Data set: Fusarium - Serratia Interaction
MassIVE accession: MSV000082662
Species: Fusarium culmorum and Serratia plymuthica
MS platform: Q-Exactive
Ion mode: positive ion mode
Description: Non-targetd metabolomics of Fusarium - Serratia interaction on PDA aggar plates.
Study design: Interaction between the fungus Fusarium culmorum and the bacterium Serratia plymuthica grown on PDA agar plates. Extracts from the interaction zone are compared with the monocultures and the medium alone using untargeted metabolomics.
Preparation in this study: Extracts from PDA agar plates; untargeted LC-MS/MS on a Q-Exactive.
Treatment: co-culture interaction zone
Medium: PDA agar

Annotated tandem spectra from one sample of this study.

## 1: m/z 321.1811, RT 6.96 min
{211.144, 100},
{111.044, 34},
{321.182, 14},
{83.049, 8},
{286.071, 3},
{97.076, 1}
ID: C17H25N2O4+; most likely C17H24N2O4 as [M+H]+. No structure assigned.
Ranked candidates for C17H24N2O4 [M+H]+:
  22% CC(C)(C)c1cc(CC2(NCc3ccc(CO)o3)COC2)no1
  12% CC(C)Cc1cc(CC2(NCc3ccc(CO)o3)COC2)no1
  8% CC1(C)C(Cc2cc(CO)on2)CC1NCc1ccc(CO)o1
  58% other
Peaks:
  321.182 C17H25N2O4+ (precursor)
  211.144 C11H19N2O2+
  111.044 C6H7O2+
  83.049 C5H7O+

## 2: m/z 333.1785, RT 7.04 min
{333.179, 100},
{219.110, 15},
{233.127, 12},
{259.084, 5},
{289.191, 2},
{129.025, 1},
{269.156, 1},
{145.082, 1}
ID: Ion formula C16H26N2NaO4+; adduct and structure open.
Peaks:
  333.179 C16H26N2NaO4+ (precursor)
  289.191 C15H26N2NaO2+
  219.110 C10H16N2NaO2+

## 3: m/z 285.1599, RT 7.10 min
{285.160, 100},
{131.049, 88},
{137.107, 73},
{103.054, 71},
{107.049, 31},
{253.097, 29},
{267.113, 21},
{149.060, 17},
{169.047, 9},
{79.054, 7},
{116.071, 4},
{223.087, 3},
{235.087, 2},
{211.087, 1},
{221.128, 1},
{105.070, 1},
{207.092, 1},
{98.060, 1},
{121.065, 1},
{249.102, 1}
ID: Ion formula C17H21N2O2+; adduct and structure open.
Peaks:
  285.160 C17H21N2O2+ (precursor)
  149.060 C9H9O2+
  137.107 C8H13N2+
  131.049 C9H7O+
  116.071 C5H10NO2+
  107.049 C7H7O+
  103.054 C8H7+
  79.054 C6H7+

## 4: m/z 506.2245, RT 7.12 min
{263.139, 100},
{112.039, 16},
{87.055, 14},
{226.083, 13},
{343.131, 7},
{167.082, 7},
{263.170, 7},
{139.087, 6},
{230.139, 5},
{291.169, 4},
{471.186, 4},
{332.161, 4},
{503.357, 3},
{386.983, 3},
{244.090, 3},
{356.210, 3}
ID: C23H32N5O8+; most likely C23H31N5O8 as [M+H]+. No structure assigned.
Ranked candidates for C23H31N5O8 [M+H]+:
  16% CC(=O)NC(CO)C(=O)NC(CC(N)=O)C(=O)N1CCCC1C(=O)NC(Cc1ccccc1)C(=O)O (in silico)
  84% other
Peaks:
  471.186 C23H27N4O7+
  343.131 C18H19N2O5+
  291.169 C16H23N2O3+
  263.170 C10H23N4O4+
  263.139 C14H19N2O3+
  226.083 C9H12N3O4+
  167.082 C8H11N2O2+
  139.087 C7H11N2O+
  112.039 C5H6NO2+
  87.055 C3H7N2O+

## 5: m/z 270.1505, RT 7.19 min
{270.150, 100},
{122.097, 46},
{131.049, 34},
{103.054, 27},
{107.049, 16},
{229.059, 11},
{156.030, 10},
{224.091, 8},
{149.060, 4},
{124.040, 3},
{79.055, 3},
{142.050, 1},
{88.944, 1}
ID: C17H20NO2+; most likely C17H19NO2 as [M+H]+. No structure assigned.
Peaks:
  270.150 C17H20NO2+ (precursor)
  149.060 C9H9O2+
  131.049 C9H7O+
  124.040 C6H6NO2+
  122.097 C8H12N+
  107.049 C7H7O+
  103.054 C8H7+
  79.055 C6H7+

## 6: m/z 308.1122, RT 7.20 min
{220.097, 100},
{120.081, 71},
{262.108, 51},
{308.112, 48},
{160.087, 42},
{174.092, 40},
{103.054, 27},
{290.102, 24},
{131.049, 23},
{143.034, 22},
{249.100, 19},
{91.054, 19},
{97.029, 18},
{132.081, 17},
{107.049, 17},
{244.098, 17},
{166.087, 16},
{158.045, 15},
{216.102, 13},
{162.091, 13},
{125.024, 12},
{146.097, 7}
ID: C15H18NO6+; most likely C15H17NO6 as [M+H]+. No structure assigned. Class: Carboxylic acids and derivatives.
Peaks:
  308.112 C15H18NO6+ (precursor)
  290.102 C15H16NO5+
  262.108 C14H16NO4+
  249.100 C13H15NO4+•
  244.098 C14H14NO3+
  220.097 C12H14NO3+
  216.102 C13H14NO2+
  174.092 C11H12NO+
  166.087 C9H12NO2+
  158.045 C6H8NO4+
  146.097 C10H12N+
  143.034 C6H7O4+
  132.081 C9H10N+
  131.049 C9H7O+
  125.024 C6H5O3+
  120.081 C8H10N+
  107.049 C7H7O+
  103.054 C8H7+
  97.029 C5H5O2+
  91.054 C7H7+

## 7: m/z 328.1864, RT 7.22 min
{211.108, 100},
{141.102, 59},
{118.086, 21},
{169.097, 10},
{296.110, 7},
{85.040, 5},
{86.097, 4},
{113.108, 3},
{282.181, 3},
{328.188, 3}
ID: C15H26N3O5+; most likely C15H25N3O5 as [M+H]+. No structure assigned. Class: Carboxylic acids and derivatives.
Ranked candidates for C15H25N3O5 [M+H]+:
  13% CC(C)CC1NC(=O)C(CC(=O)NC(C(=O)O)C(C)C)NC1=O (in silico)
  4% CC(C)C(NC(=O)CCC1NC(=O)C(C(C)C)NC1=O)C(=O)O (in silico)
  83% other
Peaks:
  328.188 C15H26N3O5+ (precursor)
  211.108 C10H15N2O3+
  169.097 C8H13N2O2+
  141.102 C7H13N2O+
  118.086 C5H12NO2+
  86.097 C5H12N+
  85.040 C3H5N2O+

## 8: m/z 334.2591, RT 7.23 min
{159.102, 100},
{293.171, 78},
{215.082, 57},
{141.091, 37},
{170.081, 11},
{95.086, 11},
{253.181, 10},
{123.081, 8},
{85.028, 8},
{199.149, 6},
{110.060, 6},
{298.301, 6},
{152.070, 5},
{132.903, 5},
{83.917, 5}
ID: Ion formula C17H36NO5+; adduct and structure open.
Peaks:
  253.181 C15H25O3+
  170.081 C8H12NO3+
  159.102 C8H15O3+
  152.070 C8H10NO2+
  141.091 C8H13O2+
  123.081 C8H11O+
  95.086 C7H11+
  85.028 C4H5O2+

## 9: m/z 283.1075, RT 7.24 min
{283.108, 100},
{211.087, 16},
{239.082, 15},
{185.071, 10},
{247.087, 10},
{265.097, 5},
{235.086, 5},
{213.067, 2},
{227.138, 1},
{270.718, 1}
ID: C16H15N2O3+; most likely C16H14N2O3 as [M+H]+. No structure assigned.
Peaks:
  283.108 C16H15N2O3+ (precursor)
  265.097 C16H13N2O2+
  247.087 C16H11N2O+
  239.082 C14H11N2O2+
  235.086 C15H11N2O+
  213.067 C12H9N2O2+
  211.087 C13H11N2O+
  185.071 C11H9N2O+

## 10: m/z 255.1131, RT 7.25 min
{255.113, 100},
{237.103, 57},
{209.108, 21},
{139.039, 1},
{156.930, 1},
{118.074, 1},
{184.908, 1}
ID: C15H15N2O2+; most likely C15H14N2O2 as [M+H]+. No structure assigned.
Ranked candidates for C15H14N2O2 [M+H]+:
  12% 1,2,3-trimethylpyrido[1,2-a]benzimidazole-4-carboxylic acid, Cc1c(C)c(C)n2c(nc3ccccc32)c1C(=O)O
  88% other
Peaks:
  255.113 C15H15N2O2+ (precursor)
  237.103 C15H13N2O+
  209.108 C14H13N2+

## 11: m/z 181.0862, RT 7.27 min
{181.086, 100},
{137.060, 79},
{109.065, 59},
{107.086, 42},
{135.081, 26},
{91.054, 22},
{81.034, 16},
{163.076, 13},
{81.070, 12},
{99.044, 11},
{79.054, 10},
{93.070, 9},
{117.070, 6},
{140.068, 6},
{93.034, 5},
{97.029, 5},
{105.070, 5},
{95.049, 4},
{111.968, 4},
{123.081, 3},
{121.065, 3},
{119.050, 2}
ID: Ion formula C10H13O3+; adduct and structure open.
Peaks:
  181.086 C10H13O3+ (precursor)
  163.076 C10H11O2+
  137.060 C8H9O2+
  135.081 C9H11O+
  117.070 C9H9+
  109.065 C7H9O+
  107.086 C8H11+
  105.070 C8H9+
  99.044 C5H7O2+
  97.029 C5H5O2+
  95.049 C6H7O+
  93.070 C7H9+
  93.034 C6H5O+
  91.054 C7H7+
  81.070 C6H9+
  81.034 C5H5O+
  79.054 C6H7+

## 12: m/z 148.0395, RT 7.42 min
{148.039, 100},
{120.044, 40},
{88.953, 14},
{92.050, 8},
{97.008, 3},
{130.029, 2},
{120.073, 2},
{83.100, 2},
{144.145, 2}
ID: C8H6NO2+; most likely C8H5NO2 as [M+H]+. No structure assigned.
Ranked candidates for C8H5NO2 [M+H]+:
  38% Isatin, O=C1C(O)=Nc2ccccc21
  62% other
Peaks:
  148.039 C8H6NO2+ (precursor)
  120.044 C7H6NO+
  92.050 C6H6N+

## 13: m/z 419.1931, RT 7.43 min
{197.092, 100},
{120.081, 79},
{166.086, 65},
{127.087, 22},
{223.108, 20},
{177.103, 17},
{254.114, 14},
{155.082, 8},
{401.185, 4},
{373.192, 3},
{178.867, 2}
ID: C20H27N4O6+; most likely C20H26N4O6 as [M+H]+. No structure assigned.
Peaks:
  254.114 C11H16N3O4+
  223.108 C11H15N2O3+
  197.092 C9H13N2O3+
  177.103 C10H13N2O+
  166.086 C9H12NO2+
  155.082 C7H11N2O2+
  127.087 C6H11N2O+
  120.081 C8H10N+

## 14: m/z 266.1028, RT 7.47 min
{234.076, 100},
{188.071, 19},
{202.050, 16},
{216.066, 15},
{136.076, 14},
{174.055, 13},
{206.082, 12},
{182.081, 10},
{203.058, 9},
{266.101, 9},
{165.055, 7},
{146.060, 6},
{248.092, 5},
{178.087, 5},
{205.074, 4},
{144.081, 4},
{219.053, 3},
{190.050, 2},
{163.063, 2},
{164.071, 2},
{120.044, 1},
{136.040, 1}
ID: C13H16NO5+; most likely C13H15NO5 as [M+H]+. No structure assigned.
Peaks:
  266.101 C13H16NO5+ (precursor)
  248.092 C13H14NO4+
  234.076 C12H12NO4+
  216.066 C12H10NO3+
  206.082 C11H12NO3+
  202.050 C11H8NO3+
  188.071 C11H10NO2+
  182.081 C9H12NO3+
  178.087 C10H12NO2+
  174.055 C10H8NO2+
  165.055 C9H9O3+
  146.060 C9H8NO+
  136.076 C8H10NO+

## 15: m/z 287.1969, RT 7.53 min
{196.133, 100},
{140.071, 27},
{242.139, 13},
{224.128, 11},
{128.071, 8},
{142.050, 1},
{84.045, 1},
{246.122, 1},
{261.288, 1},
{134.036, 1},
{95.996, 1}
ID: Ion formula C14H27N2O4+; adduct and structure open.
Peaks:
  242.139 C12H20NO4+
  224.128 C12H18NO3+
  196.133 C11H18NO2+
  140.071 C7H10NO2+
  128.071 C6H10NO2+

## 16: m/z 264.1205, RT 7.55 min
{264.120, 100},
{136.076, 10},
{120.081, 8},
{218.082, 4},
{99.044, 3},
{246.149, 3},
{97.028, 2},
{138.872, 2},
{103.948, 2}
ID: Ion formula C12H19NNaO4+; adduct and structure open. Another ion of the same compound would help confirm this.
Peaks:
  264.120 C12H19NNaO4+ (precursor)
  136.076 C8H10NO+
  120.081 C8H10N+
  99.044 C5H7O2+
  97.028 C5H5O2+

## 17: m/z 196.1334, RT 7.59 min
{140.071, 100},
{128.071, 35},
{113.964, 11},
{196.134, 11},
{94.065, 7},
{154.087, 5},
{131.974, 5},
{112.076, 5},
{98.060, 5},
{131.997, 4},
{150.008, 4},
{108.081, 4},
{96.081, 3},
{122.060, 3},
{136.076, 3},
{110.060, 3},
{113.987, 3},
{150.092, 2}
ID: Ion formula C11H18NO2+; adduct and structure open.
Peaks:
  196.134 C11H18NO2+ (precursor)
  154.087 C8H12NO2+
  140.071 C7H10NO2+
  128.071 C6H10NO2+
  112.076 C6H10NO+
  98.060 C5H8NO+
  94.065 C6H8N+

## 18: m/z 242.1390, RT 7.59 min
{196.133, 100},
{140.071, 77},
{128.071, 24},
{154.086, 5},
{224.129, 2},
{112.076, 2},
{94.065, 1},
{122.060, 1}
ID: C12H20NO4+; most likely C12H19NO4 as [M+H]+. No structure assigned.
Ranked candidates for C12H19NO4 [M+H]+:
  5% 2-(3-ethyl-4-hydroxy-5-oxo-2H-pyrrol-1-yl)hexanoic acid, CCCCC(C(=O)O)N1CC(CC)=C(O)C1=O
  5% 4-methyl-2-(4-methyl-2,6-dioxopiperidin-1-yl)pentanoic acid, CC(C)CC(C(=O)O)N1C(=O)CC(C)CC1=O
  4% 2-(2,7-dioxoazepan-1-yl)-3-methylpentanoic acid, CCC(C)C(C(=O)O)N1C(=O)CCCCC1=O
  4% CC(=O)C1CCC(=O)N1C(CC(C)C)C(=O)O (in silico)
  82% other
Peaks:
  196.133 C11H18NO2+
  154.086 C8H12NO2+
  140.071 C7H10NO2+
  128.071 C6H10NO2+

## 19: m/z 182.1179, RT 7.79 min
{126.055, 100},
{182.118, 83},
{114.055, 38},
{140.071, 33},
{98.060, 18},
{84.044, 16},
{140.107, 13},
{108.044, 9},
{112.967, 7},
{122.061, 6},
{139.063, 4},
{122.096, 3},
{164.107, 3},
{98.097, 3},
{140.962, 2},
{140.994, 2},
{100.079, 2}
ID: Ion formula C10H16NO2+; adduct and structure open.
Peaks:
  182.118 C10H16NO2+ (precursor)
  140.107 C8H14NO+
  140.071 C7H10NO2+
  126.055 C6H8NO2+
  122.061 C7H8NO+
  114.055 C5H8NO2+
  108.044 C6H6NO+
  98.060 C5H8NO+
  84.044 C4H6NO+

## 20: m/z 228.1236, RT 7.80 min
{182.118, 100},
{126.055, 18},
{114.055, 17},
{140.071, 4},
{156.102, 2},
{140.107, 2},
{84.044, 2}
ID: C11H18NO4+; most likely C11H17NO4 as [M+H]+. No structure assigned. Class: Carboxylic acids and derivatives.
Ranked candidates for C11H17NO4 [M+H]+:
  15% 2-(2,6-dioxopiperidin-1-yl)-4-methylpentanoic acid, CC(C)CC(C(=O)O)N1C(=O)CCCC1=O
  14% 2-(2,6-dioxopiperidin-1-yl)-3-methylpentanoic acid, CCC(C)C(C(=O)O)N1C(=O)CCCC1=O
  8% 2-(2,6-dioxopiperidin-1-yl)hexanoic acid, CCCCC(C(=O)O)N1C(=O)CCCC1=O
  63% other
Peaks:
  182.118 C10H16NO2+
  140.071 C7H10NO2+
  126.055 C6H8NO2+
  114.055 C5H8NO2+

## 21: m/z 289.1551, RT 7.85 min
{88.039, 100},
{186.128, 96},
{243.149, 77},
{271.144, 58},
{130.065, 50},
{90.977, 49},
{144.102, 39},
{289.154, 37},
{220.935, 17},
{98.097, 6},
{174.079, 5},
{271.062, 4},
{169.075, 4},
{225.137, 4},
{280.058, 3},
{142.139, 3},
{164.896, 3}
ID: C16H21N2O3+; most likely C16H20N2O3 as [M+H]+. No structure assigned.
Ranked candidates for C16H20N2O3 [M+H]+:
  17% CC(C)CC(NCC(=O)c1c[nH]c2ccccc12)C(=O)O (in silico)
  83% other
Peaks:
  289.154 C16H21N2O3+ (precursor)
  271.144 C16H19N2O2+
  243.149 C15H19N2O+
  186.128 C13H16N+
  144.102 C7H14NO2+
  130.065 C9H8N+
  98.097 C6H12N+
  88.039 C3H6NO2+

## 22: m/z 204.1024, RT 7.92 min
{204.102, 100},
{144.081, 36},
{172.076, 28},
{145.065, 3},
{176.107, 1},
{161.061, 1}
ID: Ion formula C12H14NO2+; adduct and structure open.
Peaks:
  204.102 C12H14NO2+ (precursor)
  176.107 C11H14NO+
  172.076 C11H10NO+
  145.065 C10H9O+
  144.081 C10H10N+

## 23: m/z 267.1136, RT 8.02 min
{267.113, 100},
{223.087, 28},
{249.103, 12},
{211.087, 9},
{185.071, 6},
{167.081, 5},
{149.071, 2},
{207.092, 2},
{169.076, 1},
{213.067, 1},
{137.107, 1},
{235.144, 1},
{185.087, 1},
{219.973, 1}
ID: C16H15N2O2+; most likely C16H14N2O2 as [M+H]+. No structure assigned.
Ranked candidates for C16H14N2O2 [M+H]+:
  11% O=CCCCC(=O)c1nccc2c1[nH]c1ccccc12 (in silico)
  5% CC(=O)CCC(=O)c1nccc2c1[nH]c1ccccc12 (in silico)
  84% other
Peaks:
  267.113 C16H15N2O2+ (precursor)
  249.103 C16H13N2O+
  223.087 C14H11N2O+
  213.067 C12H9N2O2+
  211.087 C13H11N2O+
  207.092 C14H11N2+
  185.071 C11H9N2O+
  169.076 C11H9N2+
  167.081 C8H11N2O2+
  149.071 C8H9N2O+

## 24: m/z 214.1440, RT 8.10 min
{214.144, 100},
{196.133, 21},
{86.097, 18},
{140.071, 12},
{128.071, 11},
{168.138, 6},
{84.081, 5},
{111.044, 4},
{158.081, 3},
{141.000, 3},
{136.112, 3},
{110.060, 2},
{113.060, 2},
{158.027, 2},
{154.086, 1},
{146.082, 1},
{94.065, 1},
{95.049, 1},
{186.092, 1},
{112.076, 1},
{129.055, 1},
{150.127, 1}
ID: C11H20NO3+; most likely C11H19NO3 as [M+H]+. No structure assigned.
Peaks:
  214.144 C11H20NO3+ (precursor)
  196.133 C11H18NO2+
  168.138 C10H18NO+
  158.081 C7H12NO3+
  154.086 C8H12NO2+
  146.082 C6H12NO3+
  140.071 C7H10NO2+
  136.112 C9H14N+
  129.055 C6H9O3+
  128.071 C6H10NO2+
  113.060 C6H9O2+
  112.076 C6H10NO+
  111.044 C6H7O2+
  110.060 C6H8NO+
  95.049 C6H7O+
  94.065 C6H8N+
  86.097 C5H12N+
  84.081 C5H10N+

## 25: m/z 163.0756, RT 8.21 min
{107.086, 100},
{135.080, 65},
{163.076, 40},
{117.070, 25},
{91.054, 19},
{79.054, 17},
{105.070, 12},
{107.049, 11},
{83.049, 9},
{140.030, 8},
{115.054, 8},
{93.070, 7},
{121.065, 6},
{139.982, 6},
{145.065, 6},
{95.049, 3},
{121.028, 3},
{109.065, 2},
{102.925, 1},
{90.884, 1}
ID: Ion formula C10H11O2+; adduct and structure open.
Peaks:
  163.076 C10H11O2+ (precursor)
  145.065 C10H9O+
  135.080 C9H11O+
  121.065 C8H9O+
  117.070 C9H9+
  115.054 C9H7+
  107.086 C8H11+
  107.049 C7H7O+
  105.070 C8H9+
  93.070 C7H9+
  91.054 C7H7+
  83.049 C5H7O+
  79.054 C6H7+
